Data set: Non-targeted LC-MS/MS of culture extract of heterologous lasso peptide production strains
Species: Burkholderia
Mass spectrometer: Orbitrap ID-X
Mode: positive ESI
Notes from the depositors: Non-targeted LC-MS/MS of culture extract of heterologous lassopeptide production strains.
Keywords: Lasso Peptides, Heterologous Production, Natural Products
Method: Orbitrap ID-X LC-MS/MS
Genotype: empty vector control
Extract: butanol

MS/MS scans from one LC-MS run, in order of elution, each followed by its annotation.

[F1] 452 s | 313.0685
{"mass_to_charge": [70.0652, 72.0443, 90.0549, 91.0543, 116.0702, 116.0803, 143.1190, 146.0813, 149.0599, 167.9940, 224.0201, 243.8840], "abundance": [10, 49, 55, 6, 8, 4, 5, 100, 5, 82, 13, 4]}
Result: Ion C13H17N2O3S2+, likely [M+H]+ of C13H16N2O3S2; structure open. Class: Benzothiazoles.
Fragment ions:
224.0201 C10H10NOS2+ (C3H7NO2 lost)
167.9940 C7H6NS2+ (C6H11NO3 lost)
149.0599 C9H9O2+ (C4H8N2OS2 lost)
146.0813 C6H12NO3+ (C7H5NS2 lost)
116.0702 C5H10NO2+ (C8H7NOS2 lost)
91.0543 C7H7+
90.0549 C3H8NO2+
72.0443 C3H6NO+
70.0652 C4H8N+

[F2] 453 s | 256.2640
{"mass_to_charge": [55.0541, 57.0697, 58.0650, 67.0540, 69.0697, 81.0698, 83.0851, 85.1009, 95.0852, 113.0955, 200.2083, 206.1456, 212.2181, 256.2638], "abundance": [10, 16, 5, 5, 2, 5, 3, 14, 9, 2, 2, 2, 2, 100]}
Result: The ion is C16H34NO+.
Fragment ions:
256.2638 C16H34NO+ precursor
113.0955 C7H13O+ (C9H21N lost)
95.0852 C7H11+ (C9H23NO lost)
85.1009 C6H13+ (C10H21NO lost)
83.0851 C6H11+ (C10H23NO lost)
81.0698 C6H9+ (C10H25NO lost)
69.0697 C5H9+ (C11H25NO lost)
67.0540 C5H7+ (C11H27NO lost)
58.0650 C3H8N+ (C13H26O lost)
57.0697 C4H9+ (C12H25NO lost)
55.0541 C4H7+

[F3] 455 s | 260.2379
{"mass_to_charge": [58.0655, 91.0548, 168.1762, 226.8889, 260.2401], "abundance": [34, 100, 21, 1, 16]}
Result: Ion C18H30N+, likely [M+H]+ of C18H29N; structure open.
Possible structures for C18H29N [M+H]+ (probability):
N-benzyl-5-cyclohexylpentan-1-amine, c1ccc(CNCCCCCC2CCCCC2)cc1: 0.06
N-benzyl-N-methyldec-9-en-1-amine, C=CCCCCCCCCN(C)Cc1ccccc1: 0.04
other: 0.90
Fragment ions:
260.2401 C18H30N+ precursor
91.0548 C7H7+ (C11H23N lost)
58.0655 C3H8N+

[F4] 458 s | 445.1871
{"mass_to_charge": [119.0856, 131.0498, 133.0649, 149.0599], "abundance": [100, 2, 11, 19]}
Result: The ion is C24H29O8+.
Fragment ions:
149.0599 C9H9O2+
133.0649 C9H9O+
119.0856 C9H11+

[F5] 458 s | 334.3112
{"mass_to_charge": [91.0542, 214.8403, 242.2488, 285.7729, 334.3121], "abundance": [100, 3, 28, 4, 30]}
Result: The ion is C22H40NO+. Class: Benzene and substituted derivatives.
Fragment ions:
334.3121 C22H40NO+ precursor
91.0542 C7H7+
